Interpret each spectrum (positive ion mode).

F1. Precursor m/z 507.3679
127.112 [100] C8H15O+
471.346 [91] C30H47O4+
107.085 [83] C8H11+
109.101 [73] C8H13+
155.107 [71] C9H15O2+
133.101 [67] C10H13+
125.096 [62] C8H13O+
119.085 [55] C9H11+
147.117 [51] C11H15+
145.101 [50] C11H13+
221.153 [50] C14H21O2+
159.117 [49] C12H15+
163.112 [48] C11H15O+
121.101 [46] C9H13+
93.070 [45] C7H9+
95.086 [45] C7H11+
81.070 [43] C6H9+
453.336 [38] C30H45O3+
105.070 [38] C8H9+
149.096 [36] C10H13O+
165.128 [36] C11H17O+
193.159 [35] C13H21O+
Call: The ion is C30H51O6+. (p = 0.93). Retention 654 s.

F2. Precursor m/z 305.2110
305.211 [100] C19H29O3+ (precursor)
287.200 [20] C19H27O2+
217.122 [18] C14H17O2+
245.153 [17] C16H21O2+
259.205 [8] C18H27O+
235.133 [7] C14H19O3+
263.164 [6] C16H23O3+
207.101 [5] C12H15O3+
175.112 [4] C12H15O+
109.101 [4] C8H13+
217.156 [3]
269.190 [3] C19H25O+
203.143 [3] C14H19O+
153.091 [3] C9H13O2+
107.085 [3] C8H11+
231.138 [3] C15H19O2+
189.127 [3] C13H17O+
261.221 [2] C18H29O+
175.148 [2] C13H19+
147.117 [2] C11H15+
245.189 [2] C17H25O+
123.117 [2] C9H15+
Call: The ion is C19H29O3+. (p = 1.00). Retention 655 s.

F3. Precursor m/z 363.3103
89.060 [100]
133.086 [36]
195.123 [19] C8H19O5+
85.101 [18] C6H13+
107.070 [7] C4H11O3+
363.311 [6] C20H43O5+ (precursor)
177.112 [6]
151.096 [5] C6H15O4+
Call: The ion is C20H43O5+. Class: Organooxygen compounds. (p = 1.00). Retention 655 s.

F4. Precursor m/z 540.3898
505.353 [100] C30H49O6+
335.221 [61] C20H31O4+
209.153 [56] C13H21O2+
89.060 [45]
487.342 [42] C30H47O5+
149.096 [39] C10H13O+
109.101 [38] C8H13+
163.111 [34] C11H15O+
119.085 [34] C9H11+
125.096 [33] C8H13O+
95.085 [30] C7H11+
107.085 [30] C8H11+
183.138 [30] C11H19O2+
133.086 [30]
191.143 [30] C13H19O+
133.101 [28] C10H13+
469.329 [27]
127.112 [26] C8H15O+
121.101 [26] C9H13+
173.133 [26] C13H17+
165.128 [25] C11H17O+
147.117 [25] C11H15+
Call: C30H54NO7+; most likely C30H50O7 as [M+NH4]+. No structure assigned. Class: Prenol lipids. (p = 0.98). Retention 660 s.

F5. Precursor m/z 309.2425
249.185 [100] C16H25O2+
277.216 [47] C18H29O2+
95.085 [44] C7H11+
81.070 [41] C6H9+
133.101 [32] C10H13+
109.101 [31] C8H13+
231.211 [27] C17H27+
119.086 [27] C9H11+
105.070 [25] C8H9+
147.117 [23] C11H15+
121.101 [23] C9H13+
107.085 [21] C8H11+
83.085 [19] C6H11+
161.132 [17] C12H17+
123.117 [17] C9H15+
93.070 [17] C7H9+
135.117 [17] C10H15+
165.127 [17] C11H17O+
149.132 [17] C11H17+
137.096 [15] C9H13O+
249.222 [14] C17H29O+
109.065 [14] C7H9O+
Call: The ion is C19H33O3+. (p = 0.99). Retention 661 s.

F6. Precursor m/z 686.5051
255.232 [100] C16H31O2+
89.060 [12] C4H9O2+
95.085 [11] C7H11+
133.086 [10] C6H13O3+
95.049 [8] C6H7O+
109.101 [8] C8H13+
121.101 [7] C9H13+
81.070 [7] C6H9+
119.086 [7] C9H11+
105.070 [7] C8H9+
131.086 [7] C10H11+
93.070 [7] C7H9+
107.085 [6] C8H11+
97.065 [6] C6H9O+
111.080 [6] C7H11O+
213.128 [6] C15H17O+
85.065 [6] C5H9O+
99.044 [6] C5H7O2+
133.101 [5] C10H13+
145.101 [5] C11H13+
87.044 [5] C4H7O2+
165.128 [5] C11H17O+
Call: C34H72NO12+; most likely C34H68O12 as [M+NH4]+. No structure assigned. Class: Fatty Acyls. (p = 0.96). Retention 662 s.
Chance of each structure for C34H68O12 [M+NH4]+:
  0.45 CCCCCCCCCCCCCC(=O)OCCOCCOCCOCCOCCOCCOCCOCCOCCOCCO
  0.55 none of these

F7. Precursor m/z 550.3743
550.378 [100] C31H52NO7+ (precursor)
532.363 [98] C31H50NO6+
95.085 [65] C7H11+
117.091 [62] C6H13O2+
81.070 [62] C6H9+
109.101 [54] C8H13+
93.070 [49] C7H9+
119.085 [43] C9H11+
133.101 [43] C10H13+
87.044 [42] C4H7O2+
121.101 [42] C9H13+
107.085 [39] C8H11+
136.075 [38] C8H10NO+
125.096 [36] C8H13O+
147.117 [34] C11H15+
135.116 [32] C10H15+
514.349 [32]
97.065 [31] C6H9O+
95.049 [31] C6H7O+
145.101 [28] C11H13+
163.111 [28] C11H15O+
105.070 [26] C8H9+
Call: The ion is C31H52NO7+. (p = 1.00). Retention 663 s.

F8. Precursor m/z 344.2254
344.225 [100] C18H34NO3S+ (precursor)
83.086 [85] C6H11+
174.058 [31] C7H12NO2S+
97.101 [30] C7H13+
312.199 [23] C17H30NO2S+
133.032 [12] C5H9O2S+
171.174 [11] C11H23O+
101.006 [5] C4H5OS+
81.070 [3]
89.060 [3]
114.037 [3]
Call: The ion is C18H34NO3S+. Class: Carboxylic acids and derivatives. (p = 0.99). Retention 664 s.

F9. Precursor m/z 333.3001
89.060 [100]
151.096 [41] C6H15O4+
85.101 [19] C6H13+
301.216 [18]
133.086 [16]
95.086 [13] C7H11+
81.070 [10] C6H9+
119.085 [10] C9H11+
83.086 [8] C6H11+
107.085 [8] C8H11+
93.070 [8] C7H9+
193.086 [8]
101.060 [7] C5H9O2+
121.101 [7] C9H13+
109.101 [7] C8H13+
129.055 [7]
133.101 [6] C10H13+
159.117 [6]
175.112 [6]
105.070 [6] C8H9+
91.054 [6] C7H7+
161.132 [6] C12H17+
Call: C19H41O4+; most likely C19H40O4 as [M+H]+. No structure assigned. (p = 0.95). Retention 666 s.
Chance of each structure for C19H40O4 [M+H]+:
  0.51 2-[2-(2-tridecoxyethoxy)ethoxy]ethanol, CCCCCCCCCCCCCOCCOCCOCCO
  0.49 none of these

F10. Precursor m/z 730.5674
173.154 [100] C10H21O2+
115.112 [60] C7H15O+
117.091 [37] C6H13O2+
101.096 [11] C6H13O+
231.196 [10] C13H27O3+
175.133 [9] C9H19O3+
115.075 [4] C6H11O2+
97.101 [4]
107.086 [3]
Call: C37H80NO12+; most likely C37H76O12 as [M+NH4]+. No structure assigned. Class: Organooxygen compounds. (p = 0.91). Retention 666 s.
Chance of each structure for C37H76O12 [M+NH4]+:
  0.38 CCCCOCC(C)OCC(C)OCC(C)OCC(C)OCC(C)OCC(C)OCC(C)OCC(C)OCC(C)OCC(C)OCC(C)O
  0.13 CCCCOC(C)COC(C)COC(C)COC(C)COC(C)COC(C)COC(C)COC(C)COC(C)COC(C)COC(C)CO
  0.03 CCCCOCCCOCCCOCCCOCCCOCCCOCCCOCCCOCCCOCCCOCCCOCCCO
  0.46 none of these

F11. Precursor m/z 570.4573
89.060 [100] C4H9O2+
133.086 [63] C6H13O3+
177.112 [22] C8H17O4+
85.101 [14] C6H13+
90.055 [14]
553.430 [11] C29H61O9+
371.229 [8]
95.086 [8] C7H11+
97.101 [6] C7H13+
121.101 [6] C9H13+
117.091 [6] C6H13O2+
81.070 [6] C6H9+
109.101 [6] C8H13+
111.117 [5] C8H15+
271.263 [5] C17H35O2+
283.175 [5] C12H27O7+
83.086 [5] C6H11+
107.085 [4] C8H11+
119.085 [4] C9H11+
87.044 [4] C4H7O2+
183.211 [4] C13H27+
105.070 [4] C8H9+
Call: The ion is C29H64NO9+. Class: Organooxygen compounds. (p = 0.98). Retention 667 s.

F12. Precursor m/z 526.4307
89.060 [100]
133.086 [58]
177.112 [19]
85.101 [18] C6H13+
509.404 [14] C27H57O8+
327.201 [11] C14H31O8+
95.086 [6] C7H11+
271.263 [5] C17H35O2+
97.101 [5] C7H13+
117.091 [5] C6H13O2+
83.086 [5] C6H11+
111.117 [5] C8H15+
109.101 [5] C8H13+
107.085 [5] C8H11+
81.070 [5] C6H9+
93.070 [5] C7H9+
87.044 [4] C4H7O2+
121.101 [4]
123.117 [4]
76.039 [4]
183.211 [3]
283.175 [3]
Call: C27H60NO8+; most likely C27H56O8 as [M+NH4]+. No structure assigned. Class: Organooxygen compounds. (p = 0.93). Retention 667 s.
Chance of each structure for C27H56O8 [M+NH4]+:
  0.19 CCCCCCCCCCCCCOCCOCCOCCOCCOCCOCCOCCO
  0.10 CCCCCCCCCCCC(C)OCCOCCOCCOCCOCCOCCOCCO (in silico)
  0.71 none of these

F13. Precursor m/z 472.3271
90.055 [100] C3H8NO2+
340.284 [42] C20H38NO3+
115.039 [25] C5H7O3+
95.085 [9] C7H11+
81.070 [8] C6H9+
121.101 [7] C9H13+
109.101 [7] C8H13+
83.086 [6] C6H11+
135.117 [6] C10H15+
97.101 [5] C7H13+
280.264 [5] C18H34NO+
233.226 [5] C17H29+
308.258 [4] C19H34NO2+
93.070 [4] C7H9+
87.044 [4] C4H7O2+
107.086 [4]
123.117 [4]
111.117 [3]
Call: The ion is C25H46NO7+. Class: Carboxylic acids and derivatives. (p = 1.00). Retention 668 s.

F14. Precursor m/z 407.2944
407.294 [100] C28H39O2+ (precursor)
199.111 [36] C14H15O+
237.127 [29] C17H17O+
265.159 [26] C19H21O+
389.284 [23] C28H37O+
281.153 [21] C19H21O2+
83.086 [16] C6H11+
263.143 [13] C19H19O+
173.096 [12] C12H13O+
227.143 [7] C16H19O+
183.117 [7] C14H15+
95.085 [7] C7H11+
213.127 [6] C15H17O+
225.127 [6] C16H17O+
109.101 [6] C8H13+
125.132 [6] C9H17+
107.086 [5] C8H11+
264.151 [5] C19H20O+•
209.132 [5] C16H17+
319.206 [4] C23H27O+
81.070 [4] C6H9+
239.143 [4] C17H19O+
Call: The ion is C28H39O2+. (p = 0.97). Retention 671 s.

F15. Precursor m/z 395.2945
377.284 [100] C27H37O+
395.294 [97] C27H39O2+ (precursor)
199.112 [77] C14H15O+
265.158 [34] C19H21O+
237.127 [31] C17H17O+
173.096 [16] C12H13O+
349.289 [14] C26H37+
251.143 [12] C18H19O+
223.148 [12] C17H19+
209.132 [11] C16H17+
183.117 [10] C14H15+
223.112 [9] C16H15O+
335.272 [8] C25H35+
264.151 [8]
227.143 [8] C16H19O+
213.127 [7] C15H17O+
95.085 [5] C7H11+
171.080 [5] C12H11O+
109.101 [4] C8H13+
83.086 [4] C6H11+
225.128 [4]
97.101 [3]
Call: The ion is C27H39O2+. Class: Steroids and steroid derivatives. (p = 1.00). Retention 671 s.
Chance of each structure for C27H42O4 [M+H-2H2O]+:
  0.12 3beta,5alpha,9alpha-trihydroxycholesta-7,14-dien-6-one, CC(C)CCCC(C)C1CC=C2C3=CC(=O)C4(O)CC(O)CCC4(C)C3(O)CCC21C
  0.05 CC(C)CCCC(C)C1CCC2(O)C3=CC(=O)C4(O)CC(O)CCC4(C)C3=CCC12C (in silico)
  0.83 none of these

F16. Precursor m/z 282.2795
282.279 [100] C18H36NO+ (precursor)
247.242 [49] C18H31+
97.101 [46] C7H13+
83.086 [41] C6H11+
265.252 [40] C18H33O+
95.085 [27] C7H11+
135.117 [26] C10H15+
81.070 [24] C6H9+
109.101 [22] C8H13+
149.133 [21] C11H17+
111.117 [21] C8H15+
121.101 [20] C9H13+
114.091 [20] C6H12NO+
100.076 [16] C5H10NO+
97.065 [15] C6H9O+
107.085 [14] C8H11+
128.107 [12] C7H14NO+
125.096 [11] C8H13O+
111.080 [11] C7H11O+
93.070 [10]
85.101 [8] C6H13+
123.117 [8] C9H15+
Call: C18H35NO, seen as [M+H]+: FA 18:1 amide. Retention 675 s.

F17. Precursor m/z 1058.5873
144.102 [100] C7H14NO2+
172.097 [81] C8H14NO3+
329.208 [74]
258.134 [70] C12H20NO5+
286.165 [62] C14H24NO5+
186.112 [55] C9H16NO3+
315.189 [34] C13H25N5O4+•
357.200 [32]
272.149 [29] C13H22NO5+
311.197 [25]
301.176 [25] C14H25N2O5+
158.118 [25] C8H16NO2+
144.066 [24] C6H10NO3+
168.102 [23] C9H14NO2+
329.170 [22] C15H25N2O6+
429.221 [22] C32H29O+
1013.564 [22] C48H81N6O17+
140.107 [20] C8H14NO+
970.523 [16] C46H76N5O17+
240.123 [14]
443.240 [12]
472.267 [12] C23H34N7O4+
Call: C49H84N7O18+; most likely C49H80N6O18 as [M+NH4]+. No structure assigned. Class: Peptidomimetics. (p = 0.96). Retention 676 s.

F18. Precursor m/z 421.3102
421.312 [100] C29H41O2+ (precursor)
83.086 [41] C6H11+
199.111 [27] C14H15O+
403.299 [24] C29H39O+
265.158 [21] C19H21O+
237.127 [20] C17H17O+
95.085 [17] C7H11+
109.101 [16] C8H13+
107.085 [16] C8H11+
81.070 [16] C6H9+
97.101 [13] C7H13+
133.101 [12] C10H13+
121.101 [12] C9H13+
123.117 [11] C9H15+
159.117 [10] C12H15+
213.127 [10] C15H17O+
263.143 [10] C19H19O+
251.143 [9] C18H19O+
281.152 [9]
105.070 [9] C8H9+
183.117 [9] C14H15+
173.095 [8] C12H13O+
Call: The ion is C29H41O2+. (p = 0.94). Retention 682 s.

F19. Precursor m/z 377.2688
261.185 [100] C17H25O2+
85.065 [16] C5H9O+
377.269 [10] C23H37O4+ (precursor)
345.242 [9] C22H33O3+
191.107 [7] C12H15O2+
135.117 [4]
231.159 [4]
293.211 [3]
Call: The ion is C23H37O4+. (p = 0.99). Retention 688 s.

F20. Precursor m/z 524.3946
489.357 [100] C30H49O5+
471.347 [74] C30H47O4+
125.096 [59] C8H13O+
165.127 [57] C11H17O+
107.085 [52] C8H11+
319.226 [50] C20H31O3+
301.216 [39]
109.101 [39] C8H13+
453.336 [38] C30H45O3+
163.112 [38] C11H15O+
127.112 [37] C8H15O+
193.158 [36] C13H21O+
147.117 [35] C11H15+
183.138 [34] C11H19O2+
249.185 [32] C16H25O2+
235.169 [31] C15H23O2+
175.148 [31] C13H19+
133.101 [30] C10H13+
155.107 [28] C9H15O2+
221.154 [27] C14H21O2+
151.112 [27] C10H15O+
149.096 [27] C10H13O+
Call: Best ion formula, uncertain: C30H54NO6+. (p = 0.82). Retention 689 s.

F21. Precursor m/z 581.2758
581.275 [100] C34H37N4O5+ (precursor)
549.249 [97] C33H33N4O4+
476.220 [21] C30H28N4O2+•
553.281 [10] C33H37N4O4+
477.272 [10]
521.258 [8]
449.233 [8] C29H29N4O+
503.244 [7] C32H31N4O2+
550.257 [6]
537.290 [6]
420.230 [4]
489.227 [4]
563.265 [4]
505.260 [3]
509.291 [3]
Call: C34H37N4O5+; most likely C34H36N4O5 as [M+H]+. No structure assigned. Class: Tetrapyrroles and derivatives. (p = 0.96). Retention 689 s.
Chance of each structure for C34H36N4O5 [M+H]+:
  0.33 C=CC1=C(C)c2cc3nc(c4c5[nH]c(cc6[nH]c(cc1n2)C(C)C6CC)c(C)c5C(=O)OC4=O)C(CCC(=O)OC)C3C
  0.67 none of these

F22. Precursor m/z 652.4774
156.102 [100] C8H14NO2+
309.279 [79] C20H37O2+
111.080 [26] C7H11O+
616.458 [22] C37H62NO6+
598.446 [22] C37H60NO5+
634.468 [21] C37H64NO7+
147.117 [19] C11H15+
95.085 [16] C7H11+
135.117 [16] C10H15+
175.112 [16] C12H15O+
89.060 [16]
142.086 [16] C7H12NO2+
121.101 [15] C9H13+
139.075 [14] C8H11O2+
107.086 [13] C8H11+
580.432 [12] C34H60O7+•
474.320 [12]
192.138 [12] C12H18NO+
241.159 [12] C17H21O+
119.085 [11] C9H11+
512.371 [11] C29H52O7+•
109.101 [11] C8H13+
Call: The ion is C37H66NO8+. (p = 0.97). Retention 691 s.

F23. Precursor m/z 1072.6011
144.102 [100] C7H14NO2+
172.097 [85] C8H14NO3+
329.207 [78] C16H29N2O5+
286.165 [77] C14H24NO5+
315.191 [45] C15H27N2O5+
186.112 [37] C9H16NO3+
272.149 [36] C13H22NO5+
357.201 [24] C17H29N2O6+
158.117 [23] C8H16NO2+
457.254 [21]
500.296 [19]
311.196 [18] C16H27N2O4+
343.185 [15] C16H27N2O6+
168.102 [15] C9H14NO2+
258.133 [14] C12H20NO5+
140.107 [12] C8H14NO+
154.086 [11] C8H12NO2+
297.180 [10] C15H25N2O4+
1027.580 [10] C49H83N6O17+
486.281 [8]
471.270 [8]
528.292 [7]
Call: C50H86N7O18+; most likely C50H82N6O18 as [M+NH4]+. No structure assigned. Class: Peptidomimetics. (p = 0.91). Retention 694 s.

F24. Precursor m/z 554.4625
89.060 [100]
133.086 [56]
177.112 [20]
85.101 [17] C6H13+
537.435 [13] C29H61O8+
327.201 [10] C14H31O8+
418.996 [8]
97.101 [7] C7H13+
299.294 [6] C19H39O2+
83.086 [6] C6H11+
87.044 [5] C4H7O2+
343.323 [5]
91.058 [4]
117.091 [4] C6H13O2+
371.065 [4]
109.101 [4]
81.070 [4]
95.085 [3]
111.117 [3]
Call: C29H64NO8+; most likely C29H60O8 as [M+NH4]+. No structure assigned. Class: Organooxygen compounds. (p = 0.97). Retention 695 s.
Chance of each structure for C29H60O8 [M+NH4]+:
  0.48 CCCCCCCCCCCCCCCOCCOCCOCCOCCOCCOCCOCCO
  0.52 none of these

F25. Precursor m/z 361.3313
89.060 [100]
85.101 [57] C6H13+
151.096 [33] C6H15O4+
95.085 [26] C7H11+
133.086 [20]
81.070 [20] C6H9+
122.978 [17]
107.085 [17] C8H11+
104.968 [16]
109.101 [11] C8H13+
121.101 [11] C9H13+
105.070 [9] C8H9+
133.101 [9] C10H13+
111.117 [8] C8H15+
83.086 [8] C6H11+
343.298 [8]
91.054 [8] C7H7+
123.117 [8] C9H15+
93.070 [8] C7H9+
343.336 [7]
163.147 [6] C12H19+
159.080 [6]
Call: C21H45O4+; most likely C21H44O4 as [M+H]+. No structure assigned. (p = 0.96). Retention 699 s.
Chance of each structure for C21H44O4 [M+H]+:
  0.37 2-[2-(2-pentadecoxyethoxy)ethoxy]ethanol, CCCCCCCCCCCCCCCOCCOCCOCCO
  0.63 none of these

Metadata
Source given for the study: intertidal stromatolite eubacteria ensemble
Acquired on: Q Exactive
Material: pool water (dissolved organic matter)
Method: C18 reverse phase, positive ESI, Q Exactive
Setting: marine water
Site: S9
Dataset: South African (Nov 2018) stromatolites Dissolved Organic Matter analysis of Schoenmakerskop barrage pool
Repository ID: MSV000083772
